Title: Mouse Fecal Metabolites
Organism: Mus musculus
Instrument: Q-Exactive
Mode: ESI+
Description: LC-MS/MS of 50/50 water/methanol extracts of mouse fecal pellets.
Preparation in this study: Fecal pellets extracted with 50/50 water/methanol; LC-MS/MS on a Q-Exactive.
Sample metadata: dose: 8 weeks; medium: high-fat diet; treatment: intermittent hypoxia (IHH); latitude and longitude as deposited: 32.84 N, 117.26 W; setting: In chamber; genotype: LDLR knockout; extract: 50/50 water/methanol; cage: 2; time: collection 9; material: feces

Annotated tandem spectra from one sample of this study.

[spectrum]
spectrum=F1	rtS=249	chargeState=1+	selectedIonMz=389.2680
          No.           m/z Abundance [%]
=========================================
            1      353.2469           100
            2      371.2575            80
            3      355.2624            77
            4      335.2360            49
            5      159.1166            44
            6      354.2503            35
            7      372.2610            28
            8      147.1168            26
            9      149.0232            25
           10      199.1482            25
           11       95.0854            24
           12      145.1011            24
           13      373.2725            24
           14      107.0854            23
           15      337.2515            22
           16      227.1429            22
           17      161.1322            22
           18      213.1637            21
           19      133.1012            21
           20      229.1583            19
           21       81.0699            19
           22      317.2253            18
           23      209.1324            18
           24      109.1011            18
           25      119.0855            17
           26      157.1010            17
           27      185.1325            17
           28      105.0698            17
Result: Composition C24H37O4+; not identified further. Likely class: Steroids and steroid derivatives. May be an in-source fragment. (p = 1.00).
Peak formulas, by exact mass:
371.2575 C24H35O3+ (loss of H2O)
353.2469 C24H33O2+ (loss of 2 H2O)
335.2360 C24H31O+ (loss of 3 H2O)
317.2253 C24H29+ (loss of H8O4)
229.1583 C16H21O+
227.1429 C16H19O+
213.1637 C16H21+
209.1324 C16H17+
199.1482 C15H19+
185.1325 C14H17+
161.1322 C12H17+
159.1166 C12H15+
157.1010 C12H13+
149.0232 C8H5O3+
147.1168 C11H15+
145.1011 C11H13+
133.1012 C10H13+
119.0855 C9H11+
109.1011 C8H13+
107.0854 C8H11+
105.0698 C8H9+
95.0854 C7H11+
81.0699 C6H9+

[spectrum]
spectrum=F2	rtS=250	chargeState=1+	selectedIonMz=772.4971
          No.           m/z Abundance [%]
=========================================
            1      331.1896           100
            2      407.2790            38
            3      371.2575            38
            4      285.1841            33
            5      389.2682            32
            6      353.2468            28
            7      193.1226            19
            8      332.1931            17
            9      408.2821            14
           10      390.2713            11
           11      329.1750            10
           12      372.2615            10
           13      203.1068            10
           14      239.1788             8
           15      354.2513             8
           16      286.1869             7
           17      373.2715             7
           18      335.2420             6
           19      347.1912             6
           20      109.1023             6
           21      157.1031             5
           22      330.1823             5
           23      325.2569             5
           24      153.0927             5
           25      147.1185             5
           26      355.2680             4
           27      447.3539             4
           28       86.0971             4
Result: Unknown.

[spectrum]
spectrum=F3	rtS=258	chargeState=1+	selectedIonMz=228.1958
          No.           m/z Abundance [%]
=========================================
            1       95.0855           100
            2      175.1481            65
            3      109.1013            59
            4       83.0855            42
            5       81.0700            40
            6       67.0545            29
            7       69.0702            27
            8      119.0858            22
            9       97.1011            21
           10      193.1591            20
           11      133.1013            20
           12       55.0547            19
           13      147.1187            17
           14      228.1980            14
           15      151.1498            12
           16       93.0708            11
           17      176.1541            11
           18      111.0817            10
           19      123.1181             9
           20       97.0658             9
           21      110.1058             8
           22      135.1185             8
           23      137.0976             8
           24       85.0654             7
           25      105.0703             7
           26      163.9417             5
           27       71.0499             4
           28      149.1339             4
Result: Composition C13H26NO2+; not identified further. Likely class: Fatty Acyls. (p = 1.00).
Peak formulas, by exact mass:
228.1980 C13H26NO2+ precursor
193.1591 C13H21O+ (loss of H2O + NH3)
175.1481 C13H19+ (loss of 2 H2O + NH3)
133.1013 C10H13+ (loss of C3H13NO2)
119.0858 C9H11+
109.1013 C8H13+
105.0703 C8H9+
97.1011 C7H13+
97.0658 C6H9O+
95.0855 C7H11+
93.0708 C7H9+
85.0654 C5H9O+
83.0855 C6H11+
81.0700 C6H9+
71.0499 C4H7O+
69.0702 C5H9+
67.0545 C5H7+
55.0547 C4H7+

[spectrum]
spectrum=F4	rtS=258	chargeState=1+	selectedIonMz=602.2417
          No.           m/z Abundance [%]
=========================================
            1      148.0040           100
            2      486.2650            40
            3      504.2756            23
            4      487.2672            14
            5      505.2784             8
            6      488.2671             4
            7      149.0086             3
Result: taurodeoxycholic acid 3-sulfate, CC(CCC(=O)NCCS(=O)(=O)O)C1CCC2C3CCC4CC(OS(=O)(=O)O)CCC4(C)C3CC(O)C12C or a close isomer (C26H45NO9S2, [M+Na]+). Likely class: Steroids and steroid derivatives. (p = 0.98).
Candidates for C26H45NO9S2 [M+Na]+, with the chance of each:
taurodeoxycholic acid 3-sulfate, CC(CCC(=O)NCCS(=O)(=O)O)C1CCC2C3CCC4CC(OS(=O)(=O)O)CCC4(C)C3CC(O)C12C (0.35)
Taurochenodeoxycholic acid 3-sulfate, CC(CCC(=O)NCCS(=O)(=O)O)C1CCC2C3C(O)CC4CC(OS(=O)(=O)O)CCC4(C)C3CCC12C (0.08)
Taurochenodeoxycholic acid 7-sulfate, CC(CCC(=O)NCCS(=O)(=O)O)C1CCC2C3C(OS(=O)(=O)O)CC4CC(O)CCC4(C)C3CCC12C (0.05)
none of these (0.52)
Peak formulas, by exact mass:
504.2756 C26H43NNaO5S+ (loss of H2O4S)
148.0040 C2H7NNaO3S+

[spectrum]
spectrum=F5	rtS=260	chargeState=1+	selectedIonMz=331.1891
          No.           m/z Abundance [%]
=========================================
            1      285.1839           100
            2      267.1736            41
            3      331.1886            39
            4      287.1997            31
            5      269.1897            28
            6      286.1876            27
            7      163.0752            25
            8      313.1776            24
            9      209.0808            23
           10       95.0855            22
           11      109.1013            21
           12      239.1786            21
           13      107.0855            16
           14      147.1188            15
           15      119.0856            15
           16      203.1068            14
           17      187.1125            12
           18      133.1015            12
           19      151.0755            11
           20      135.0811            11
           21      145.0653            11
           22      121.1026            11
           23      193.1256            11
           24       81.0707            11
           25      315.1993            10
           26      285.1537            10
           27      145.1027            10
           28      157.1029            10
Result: Composition C20H27O4+; not identified further. (p = 1.00).
Peak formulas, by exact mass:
331.1886 C20H27O4+ precursor
287.1997 C19H27O2+ (loss of CO2)
285.1839 C19H25O2+ (loss of CH2O2)
269.1897 C19H25O+ (loss of CH2O3)
267.1736 C19H23O+ (loss of CH2O2 + H2O)
239.1786 C18H23+ (loss of C2H4O4)
209.0808 C11H13O4+
203.1068 C13H15O2+
187.1125 C13H15O+
163.0752 C10H11O2+
151.0755 C9H11O2+
145.0653 C10H9O+
135.0811 C9H11O+
133.1015 C10H13+
119.0856 C9H11+
109.1013 C8H13+
107.0855 C8H11+
95.0855 C7H11+
81.0707 C6H9+

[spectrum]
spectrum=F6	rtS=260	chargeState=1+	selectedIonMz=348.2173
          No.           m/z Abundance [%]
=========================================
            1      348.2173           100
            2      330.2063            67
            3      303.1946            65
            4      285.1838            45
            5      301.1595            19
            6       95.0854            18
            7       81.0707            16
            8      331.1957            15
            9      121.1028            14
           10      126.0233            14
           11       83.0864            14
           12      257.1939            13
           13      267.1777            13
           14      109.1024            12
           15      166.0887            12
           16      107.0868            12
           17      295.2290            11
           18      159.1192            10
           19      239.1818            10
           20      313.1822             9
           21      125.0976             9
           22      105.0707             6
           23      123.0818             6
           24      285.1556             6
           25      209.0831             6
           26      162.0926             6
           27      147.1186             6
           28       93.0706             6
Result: Composition C20H30NO4+; not identified further. Another ion of the same compound would help confirm this. (p = 0.91).
Peak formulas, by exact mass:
348.2173 C20H30NO4+ precursor
330.2063 C20H28NO3+ (loss of H2O)
303.1946 C19H27O3+ (loss of CH3NO)
285.1838 C19H25O2+ (loss of CH5NO2)
105.0707 C8H9+
95.0854 C7H11+
93.0706 C7H9+
83.0864 C6H11+
81.0707 C6H9+

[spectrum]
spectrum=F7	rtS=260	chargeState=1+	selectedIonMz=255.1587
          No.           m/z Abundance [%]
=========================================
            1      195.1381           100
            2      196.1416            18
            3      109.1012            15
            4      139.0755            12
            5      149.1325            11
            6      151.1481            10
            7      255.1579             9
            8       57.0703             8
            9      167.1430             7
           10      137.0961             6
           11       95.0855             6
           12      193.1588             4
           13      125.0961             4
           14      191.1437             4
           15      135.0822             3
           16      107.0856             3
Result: Ion C14H23O4+, likely [M+H]+ of C14H22O4; structure open. (p = 0.90).
Peak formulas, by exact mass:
255.1579 C14H23O4+ precursor
195.1381 C12H19O2+ (loss of C2H4O2)
193.1588 C13H21O+ (loss of CH2O3)
191.1437 C13H19O+ (loss of CH2O2 + H2O)
167.1430 C11H19O+ (loss of C3H4O3)
151.1481 C11H19+
149.1325 C11H17+
139.0755 C8H11O2+
137.0961 C9H13O+
125.0961 C8H13O+
109.1012 C8H13+
95.0855 C7H11+
57.0703 C4H9+

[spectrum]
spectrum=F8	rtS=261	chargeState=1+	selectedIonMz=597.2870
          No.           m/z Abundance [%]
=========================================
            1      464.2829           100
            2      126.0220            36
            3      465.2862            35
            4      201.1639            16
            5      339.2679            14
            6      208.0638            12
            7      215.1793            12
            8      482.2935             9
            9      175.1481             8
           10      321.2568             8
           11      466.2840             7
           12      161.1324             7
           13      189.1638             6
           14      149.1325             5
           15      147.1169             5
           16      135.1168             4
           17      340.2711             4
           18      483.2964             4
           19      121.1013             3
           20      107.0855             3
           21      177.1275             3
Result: Taurochenodeoxycholic acid 3-sulfate, CC(CCC(=O)NCCS(=O)(=O)O)C1CCC2C3C(O)CC4CC(OS(=O)(=O)O)CCC4(C)C3CCC12C or a close isomer (C26H45NO9S2, [M+NH4]+). Likely class: Steroids and steroid derivatives. (p = 0.91).
Candidates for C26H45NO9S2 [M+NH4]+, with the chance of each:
Taurochenodeoxycholic acid 3-sulfate, CC(CCC(=O)NCCS(=O)(=O)O)C1CCC2C3C(O)CC4CC(OS(=O)(=O)O)CCC4(C)C3CCC12C (0.38)
Taurochenodeoxycholic acid 7-sulfate, CC(CCC(=O)NCCS(=O)(=O)O)C1CCC2C3C(OS(=O)(=O)O)CC4CC(O)CCC4(C)C3CCC12C (0.12)
taurodeoxycholic acid 3-sulfate, CC(CCC(=O)NCCS(=O)(=O)O)C1CCC2C3CCC4CC(OS(=O)(=O)O)CCC4(C)C3CC(O)C12C (0.09)
none of these (0.41)
Peak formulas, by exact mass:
466.2840 C22H44NO7S+
464.2829 C22H42NO9+
339.2679 C24H35O+
215.1793 C16H23+
208.0638 C7H14NO4S+
201.1639 C15H21+
189.1638 C14H21+
175.1481 C13H19+
161.1324 C12H17+
149.1325 C11H17+
147.1169 C11H15+
135.1168 C10H15+
126.0220 C2H8NO3S+

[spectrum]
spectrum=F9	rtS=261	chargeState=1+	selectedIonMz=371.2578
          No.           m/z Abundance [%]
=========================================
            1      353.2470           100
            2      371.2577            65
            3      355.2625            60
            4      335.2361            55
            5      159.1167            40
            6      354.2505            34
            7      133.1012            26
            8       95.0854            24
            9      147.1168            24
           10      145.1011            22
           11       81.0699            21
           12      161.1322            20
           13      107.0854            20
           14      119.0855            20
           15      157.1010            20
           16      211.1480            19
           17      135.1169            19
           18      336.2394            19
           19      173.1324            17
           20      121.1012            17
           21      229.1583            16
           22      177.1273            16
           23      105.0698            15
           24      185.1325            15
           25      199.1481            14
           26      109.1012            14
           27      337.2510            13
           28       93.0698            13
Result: Composition C24H35O3+; not identified further. Likely class: Steroids and steroid derivatives. May be an in-source fragment. (p = 1.00).
Peak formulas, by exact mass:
371.2577 C24H35O3+ precursor
353.2470 C24H33O2+ (loss of H2O)
335.2361 C24H31O+ (loss of 2 H2O)
229.1583 C16H21O+
211.1480 C16H19+
199.1481 C15H19+
185.1325 C14H17+
177.1273 C12H17O+
173.1324 C13H17+
161.1322 C12H17+
159.1167 C12H15+
157.1010 C12H13+
147.1168 C11H15+
145.1011 C11H13+
135.1169 C10H15+
133.1012 C10H13+
121.1012 C9H13+
119.0855 C9H11+
109.1012 C8H13+
107.0854 C8H11+
105.0698 C8H9+
95.0854 C7H11+
93.0698 C7H9+
81.0699 C6H9+

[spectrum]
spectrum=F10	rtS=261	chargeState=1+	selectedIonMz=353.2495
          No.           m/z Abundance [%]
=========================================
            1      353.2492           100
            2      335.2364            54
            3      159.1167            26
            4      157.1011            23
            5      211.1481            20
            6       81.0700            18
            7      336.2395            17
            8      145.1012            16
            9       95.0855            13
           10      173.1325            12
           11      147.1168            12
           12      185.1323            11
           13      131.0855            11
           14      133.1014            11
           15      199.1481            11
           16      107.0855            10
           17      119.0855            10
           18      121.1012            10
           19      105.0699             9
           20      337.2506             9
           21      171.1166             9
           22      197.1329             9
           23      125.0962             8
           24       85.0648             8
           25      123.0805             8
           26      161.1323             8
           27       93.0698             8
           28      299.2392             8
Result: Composition C24H33O2+; not identified further. Likely class: Steroids and steroid derivatives. May be an in-source fragment. (p = 0.99).
Peak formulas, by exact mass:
353.2492 C24H33O2+ precursor
335.2364 C24H31O+ (loss of H2O)
211.1481 C16H19+
199.1481 C15H19+
197.1329 C15H17+
185.1323 C14H17+
173.1325 C13H17+
171.1166 C13H15+
161.1323 C12H17+
159.1167 C12H15+
157.1011 C12H13+
147.1168 C11H15+
145.1012 C11H13+
133.1014 C10H13+
131.0855 C10H11+
125.0962 C8H13O+
123.0805 C8H11O+
121.1012 C9H13+
119.0855 C9H11+
107.0855 C8H11+
105.0699 C8H9+
95.0855 C7H11+
93.0698 C7H9+
85.0648 C5H9O+
81.0700 C6H9+

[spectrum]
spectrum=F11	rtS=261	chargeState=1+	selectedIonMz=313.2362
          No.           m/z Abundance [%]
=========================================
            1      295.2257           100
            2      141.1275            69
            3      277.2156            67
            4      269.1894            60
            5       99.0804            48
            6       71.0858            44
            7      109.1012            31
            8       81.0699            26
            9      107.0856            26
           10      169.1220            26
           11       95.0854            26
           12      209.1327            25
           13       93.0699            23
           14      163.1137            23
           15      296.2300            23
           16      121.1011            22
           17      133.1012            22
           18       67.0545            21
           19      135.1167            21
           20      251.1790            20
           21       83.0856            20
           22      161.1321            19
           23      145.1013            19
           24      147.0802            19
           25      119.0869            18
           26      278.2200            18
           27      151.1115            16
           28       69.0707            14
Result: Composition C18H33O4+; not identified further. (p = 1.00).
Peak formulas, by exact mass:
295.2257 C18H31O3+ (loss of H2O)
277.2156 C18H29O2+ (loss of 2 H2O)
169.1220 C10H17O2+
161.1321 C12H17+
151.1115 C10H15O+
147.0802 C10H11O+
145.1013 C11H13+
141.1275 C9H17O+
135.1167 C10H15+
133.1012 C10H13+
121.1011 C9H13+
109.1012 C8H13+
107.0856 C8H11+
99.0804 C6H11O+
95.0854 C7H11+
93.0699 C7H9+
83.0856 C6H11+
81.0699 C6H9+
71.0858 C5H11+
69.0707 C5H9+
67.0545 C5H7+

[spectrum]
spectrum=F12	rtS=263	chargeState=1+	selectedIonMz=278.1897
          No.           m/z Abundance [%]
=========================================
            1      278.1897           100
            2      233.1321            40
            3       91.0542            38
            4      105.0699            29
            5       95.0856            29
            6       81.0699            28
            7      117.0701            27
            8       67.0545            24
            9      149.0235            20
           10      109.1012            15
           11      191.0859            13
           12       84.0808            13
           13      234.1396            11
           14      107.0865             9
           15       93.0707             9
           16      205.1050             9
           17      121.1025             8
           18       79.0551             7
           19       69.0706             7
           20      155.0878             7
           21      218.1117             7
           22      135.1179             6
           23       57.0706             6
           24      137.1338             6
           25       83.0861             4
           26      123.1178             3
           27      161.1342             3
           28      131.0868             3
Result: Composition C20H24N+; not identified further. Likely class: Dibenzocycloheptenes. (p = 1.00).
Peak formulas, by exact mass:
278.1897 C20H24N+ precursor
234.1396 C18H18+•
233.1321 C18H17+ (loss of C2H7N)
191.0859 C15H11+ (loss of C5H13N)
123.1178 C9H15+
117.0701 C9H9+
109.1012 C8H13+
107.0865 C8H11+
105.0699 C8H9+
95.0856 C7H11+
93.0707 C7H9+
91.0542 C7H7+
84.0808 C5H10N+
83.0861 C6H11+
81.0699 C6H9+
79.0551 C6H7+
69.0706 C5H9+
67.0545 C5H7+
57.0706 C4H9+

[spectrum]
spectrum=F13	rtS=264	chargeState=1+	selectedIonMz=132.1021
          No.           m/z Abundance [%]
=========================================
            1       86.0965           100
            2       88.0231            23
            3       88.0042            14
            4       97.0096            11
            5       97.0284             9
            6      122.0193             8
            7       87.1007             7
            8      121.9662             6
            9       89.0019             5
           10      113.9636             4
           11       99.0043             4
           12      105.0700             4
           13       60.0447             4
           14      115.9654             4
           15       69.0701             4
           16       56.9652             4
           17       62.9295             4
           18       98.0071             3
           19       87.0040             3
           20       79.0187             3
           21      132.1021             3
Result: Ion C6H14NO2+, likely [M+H]+ of C6H13NO2; structure open. Likely class: Carboxylic acids and derivatives. (p = 0.96).
Candidates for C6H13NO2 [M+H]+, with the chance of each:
Leucine, CC(C)CC(N)C(=O)O (0.49)
Isoleucine, CCC(C)C(N)C(=O)O (0.08)
Norleucine, CCCCC(N)C(=O)O (0.03)
none of these (0.40)
Peak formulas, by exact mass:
132.1021 C6H14NO2+ precursor
86.0965 C5H12N+ (loss of CH2O2)

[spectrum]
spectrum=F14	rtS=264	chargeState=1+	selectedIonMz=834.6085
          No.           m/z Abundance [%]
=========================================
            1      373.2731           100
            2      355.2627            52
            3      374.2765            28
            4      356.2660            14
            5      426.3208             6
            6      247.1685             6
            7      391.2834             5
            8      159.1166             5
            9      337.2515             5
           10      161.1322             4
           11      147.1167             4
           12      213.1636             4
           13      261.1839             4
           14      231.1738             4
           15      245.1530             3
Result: Composition C48H84NO10+; not identified further. (p = 0.95).
Peak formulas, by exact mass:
426.3208 C24H44NO5+
391.2834 C24H39O4+
373.2731 C24H37O3+
355.2627 C24H35O2+
337.2515 C24H33O+
247.1685 C16H23O2+
213.1636 C16H21+
161.1322 C12H17+
159.1166 C12H15+
147.1167 C11H15+

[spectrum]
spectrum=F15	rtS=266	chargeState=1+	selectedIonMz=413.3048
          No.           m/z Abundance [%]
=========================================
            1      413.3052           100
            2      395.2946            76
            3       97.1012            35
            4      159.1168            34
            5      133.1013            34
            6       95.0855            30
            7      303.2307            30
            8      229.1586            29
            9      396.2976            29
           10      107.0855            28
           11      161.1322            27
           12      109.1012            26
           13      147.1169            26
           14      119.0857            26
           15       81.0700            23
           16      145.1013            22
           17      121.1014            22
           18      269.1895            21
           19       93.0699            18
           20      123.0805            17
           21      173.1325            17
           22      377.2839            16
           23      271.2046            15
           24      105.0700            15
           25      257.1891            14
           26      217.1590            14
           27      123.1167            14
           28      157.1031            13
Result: Composition C27H41O3+; not identified further. Likely class: Steroids and steroid derivatives. (p = 1.00).
Peak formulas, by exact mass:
413.3052 C27H41O3+ precursor
395.2946 C27H39O2+ (loss of H2O)
377.2839 C27H37O+ (loss of 2 H2O)
303.2307 C20H31O2+
271.2046 C19H27O+
269.1895 C19H25O+
257.1891 C18H25O+
229.1586 C16H21O+
217.1590 C15H21O+
173.1325 C13H17+
161.1322 C12H17+
159.1168 C12H15+
147.1169 C11H15+
145.1013 C11H13+
133.1013 C10H13+
123.1167 C9H15+
123.0805 C8H11O+
121.1014 C9H13+
119.0857 C9H11+
109.1012 C8H13+
107.0855 C8H11+
105.0700 C8H9+
97.1012 C7H13+
95.0855 C7H11+
93.0699 C7H9+
81.0700 C6H9+

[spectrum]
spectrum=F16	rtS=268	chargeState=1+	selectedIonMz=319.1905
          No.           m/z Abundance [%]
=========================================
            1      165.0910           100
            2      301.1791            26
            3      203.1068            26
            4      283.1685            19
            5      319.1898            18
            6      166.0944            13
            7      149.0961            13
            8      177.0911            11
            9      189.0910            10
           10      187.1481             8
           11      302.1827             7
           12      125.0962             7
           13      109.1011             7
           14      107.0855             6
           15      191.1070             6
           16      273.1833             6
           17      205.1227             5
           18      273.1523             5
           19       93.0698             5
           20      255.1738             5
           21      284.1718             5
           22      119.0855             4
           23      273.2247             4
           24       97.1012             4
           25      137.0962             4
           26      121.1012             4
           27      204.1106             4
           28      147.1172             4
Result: Composition C19H27O4+; not identified further. (p = 1.00).
Peak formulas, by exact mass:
319.1898 C19H27O4+ precursor
301.1791 C19H25O3+ (loss of H2O)
283.1685 C19H23O2+ (loss of 2 H2O)
255.1738 C18H23O+ (loss of CH2O2 + H2O)
205.1227 C13H17O2+
203.1068 C13H15O2+
191.1070 C12H15O2+
189.0910 C12H13O2+
187.1481 C14H19+
177.0911 C11H13O2+
165.0910 C10H13O2+
149.0961 C10H13O+
137.0962 C9H13O+
125.0962 C8H13O+
121.1012 C9H13+
119.0855 C9H11+
109.1011 C8H13+
107.0855 C8H11+
97.1012 C7H13+
93.0698 C7H9+

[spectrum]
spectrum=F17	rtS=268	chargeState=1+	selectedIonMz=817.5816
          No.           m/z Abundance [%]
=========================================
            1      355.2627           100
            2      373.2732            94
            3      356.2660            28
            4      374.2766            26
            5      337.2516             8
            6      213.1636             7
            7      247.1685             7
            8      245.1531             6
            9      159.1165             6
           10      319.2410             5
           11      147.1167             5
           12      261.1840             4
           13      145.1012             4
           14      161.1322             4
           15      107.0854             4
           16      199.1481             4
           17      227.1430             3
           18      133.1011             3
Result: Composition C48H81O10+; not identified further. Likely class: Steroids and steroid derivatives. (p = 1.00).
Candidates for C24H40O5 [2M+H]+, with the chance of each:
cholic acid, CC(CCC(=O)O)C1CCC2C3C(O)CC4CC(O)CCC4(C)C3CC(O)C12C (0.30)
none of these (0.70)
Peak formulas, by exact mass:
373.2732 C24H37O3+
355.2627 C24H35O2+
337.2516 C24H33O+
319.2410 C24H31+
261.1840 C17H25O2+
247.1685 C16H23O2+
245.1531 C16H21O2+
213.1636 C16H21+
161.1322 C12H17+
159.1165 C12H15+
147.1167 C11H15+
145.1012 C11H13+

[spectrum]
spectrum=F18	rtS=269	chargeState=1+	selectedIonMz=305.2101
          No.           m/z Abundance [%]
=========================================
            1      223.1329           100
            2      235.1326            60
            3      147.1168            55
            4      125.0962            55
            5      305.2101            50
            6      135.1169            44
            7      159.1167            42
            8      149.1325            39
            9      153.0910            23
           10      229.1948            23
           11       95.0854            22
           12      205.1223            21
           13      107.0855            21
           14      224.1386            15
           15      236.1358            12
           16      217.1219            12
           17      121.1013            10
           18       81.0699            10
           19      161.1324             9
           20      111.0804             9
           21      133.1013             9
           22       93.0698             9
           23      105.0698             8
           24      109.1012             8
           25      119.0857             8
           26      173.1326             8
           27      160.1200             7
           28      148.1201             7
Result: Composition C19H29O3+; not identified further. (p = 1.00).
Peak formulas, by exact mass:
305.2101 C19H29O3+ precursor
235.1326 C14H19O3+ (loss of C5H10)
229.1948 C17H25+ (loss of C2H4O3)
223.1329 C13H19O3+ (loss of C6H10)
217.1219 C14H17O2+ (loss of C5H12O)
205.1223 C13H17O2+
173.1326 C13H17+
161.1324 C12H17+
159.1167 C12H15+
153.0910 C9H13O2+
149.1325 C11H17+
147.1168 C11H15+
135.1169 C10H15+
133.1013 C10H13+
125.0962 C8H13O+
121.1013 C9H13+
119.0857 C9H11+
111.0804 C7H11O+
109.1012 C8H13+
107.0855 C8H11+
105.0698 C8H9+
95.0854 C7H11+
93.0698 C7H9+
81.0699 C6H9+

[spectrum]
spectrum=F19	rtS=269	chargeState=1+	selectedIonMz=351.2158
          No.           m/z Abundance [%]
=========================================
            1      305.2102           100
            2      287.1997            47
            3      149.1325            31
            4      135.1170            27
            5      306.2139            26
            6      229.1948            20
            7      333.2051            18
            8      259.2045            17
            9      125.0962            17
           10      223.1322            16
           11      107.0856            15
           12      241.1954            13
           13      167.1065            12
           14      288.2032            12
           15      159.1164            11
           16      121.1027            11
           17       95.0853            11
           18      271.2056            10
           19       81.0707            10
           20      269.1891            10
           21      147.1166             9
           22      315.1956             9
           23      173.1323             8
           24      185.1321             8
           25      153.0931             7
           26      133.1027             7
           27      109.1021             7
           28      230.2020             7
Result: Ion C20H31O5+, likely [M+H]+ of C20H30O5; structure open. (p = 0.95).
Peak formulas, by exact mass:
333.2051 C20H29O4+ (loss of H2O)
315.1956 C20H27O3+ (loss of 2 H2O)
305.2102 C19H29O3+ (loss of CH2O2)
287.1997 C19H27O2+ (loss of CH2O2 + H2O)
271.2056 C19H27O+ (loss of CH4O4)
269.1891 C19H25O+ (loss of CH6O4)
259.2045 C18H27O+ (loss of C2H4O4)
241.1954 C18H25+
229.1948 C17H25+
223.1322 C13H19O3+
185.1321 C14H17+
173.1323 C13H17+
167.1065 C10H15O2+
159.1164 C12H15+
149.1325 C11H17+
147.1166 C11H15+
135.1170 C10H15+
125.0962 C8H13O+
109.1021 C8H13+
107.0856 C8H11+
95.0853 C7H11+
81.0707 C6H9+

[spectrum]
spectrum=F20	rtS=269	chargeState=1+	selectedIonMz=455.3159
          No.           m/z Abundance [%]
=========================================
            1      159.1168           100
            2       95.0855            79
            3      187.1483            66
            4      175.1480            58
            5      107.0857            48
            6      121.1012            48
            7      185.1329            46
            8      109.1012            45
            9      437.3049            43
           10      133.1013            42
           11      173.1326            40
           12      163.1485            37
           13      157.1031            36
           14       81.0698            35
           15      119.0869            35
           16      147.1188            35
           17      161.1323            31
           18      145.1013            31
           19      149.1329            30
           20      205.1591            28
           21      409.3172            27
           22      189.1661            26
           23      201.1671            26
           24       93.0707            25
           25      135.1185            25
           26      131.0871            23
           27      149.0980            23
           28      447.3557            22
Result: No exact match. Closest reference: Asiatic Acid, CC1CCC2(C(=O)O)CCC3(C)C(=CCC4C5(C)CC(O)C(O)C(C)(CO)C5CCC43C)C2C1C ([M+H-H2O]+ 471.3469), shifted by -16.0313 (-CH4). That gives C29H43O4+. The formula is firmer than the structure.
Peak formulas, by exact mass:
437.3049 C29H41O3+ (loss of H2O)
205.1591 C14H21O+
187.1483 C14H19+
185.1329 C14H17+
175.1480 C13H19+
173.1326 C13H17+
163.1485 C12H19+
161.1323 C12H17+
159.1168 C12H15+
149.1329 C11H17+
145.1013 C11H13+
133.1013 C10H13+
121.1012 C9H13+
109.1012 C8H13+
107.0857 C8H11+
95.0855 C7H11+
93.0707 C7H9+
81.0698 C6H9+

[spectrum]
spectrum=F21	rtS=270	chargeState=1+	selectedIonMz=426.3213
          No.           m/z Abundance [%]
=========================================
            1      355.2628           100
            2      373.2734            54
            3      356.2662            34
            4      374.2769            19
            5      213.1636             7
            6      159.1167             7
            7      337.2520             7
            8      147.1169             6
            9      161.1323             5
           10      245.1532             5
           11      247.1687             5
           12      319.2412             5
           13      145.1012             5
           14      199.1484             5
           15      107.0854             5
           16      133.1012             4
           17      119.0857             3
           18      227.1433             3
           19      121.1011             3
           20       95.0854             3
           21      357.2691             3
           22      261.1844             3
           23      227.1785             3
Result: Neutral formula C24H40O5 ([M+NH4]+); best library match cholic acid, SMILES CC(CCC(=O)O)C1CCC2C3C(O)CC4CC(O)CCC4(C)C3CC(O)C12C. Belongs to Steroids and steroid derivatives.
Peak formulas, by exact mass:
373.2734 C24H37O3+ (loss of 2 H2O + NH3)
355.2628 C24H35O2+ (loss of H9NO3)
337.2520 C24H33O+ (loss of H11NO4)
227.1785 C17H23+
227.1433 C16H19O+
213.1636 C16H21+
199.1484 C15H19+
161.1323 C12H17+
159.1167 C12H15+
147.1169 C11H15+
145.1012 C11H13+
133.1012 C10H13+
121.1011 C9H13+
119.0857 C9H11+
107.0854 C8H11+
95.0854 C7H11+

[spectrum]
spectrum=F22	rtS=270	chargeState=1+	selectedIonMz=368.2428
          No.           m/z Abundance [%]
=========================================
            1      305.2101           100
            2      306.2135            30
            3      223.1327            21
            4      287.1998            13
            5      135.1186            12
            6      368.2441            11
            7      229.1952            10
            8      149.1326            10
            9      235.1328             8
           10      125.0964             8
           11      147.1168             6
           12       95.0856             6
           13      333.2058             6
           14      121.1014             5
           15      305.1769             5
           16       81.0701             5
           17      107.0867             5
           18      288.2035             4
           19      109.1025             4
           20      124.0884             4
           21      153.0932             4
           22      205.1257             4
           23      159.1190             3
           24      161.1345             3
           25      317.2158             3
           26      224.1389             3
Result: Ion C20H34NO5+, likely [M+NH4]+ of C20H30O5; structure open. (p = 0.98).
Peak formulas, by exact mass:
368.2441 C20H34NO5+ precursor
333.2058 C20H29O4+ (loss of H2O + NH3)
305.2101 C19H29O3+ (loss of CH5NO2)
287.1998 C19H27O2+ (loss of CH7NO3)
235.1328 C14H19O3+
229.1952 C17H25+
223.1327 C13H19O3+
149.1326 C11H17+
147.1168 C11H15+
125.0964 C8H13O+
121.1014 C9H13+
95.0856 C7H11+
81.0701 C6H9+
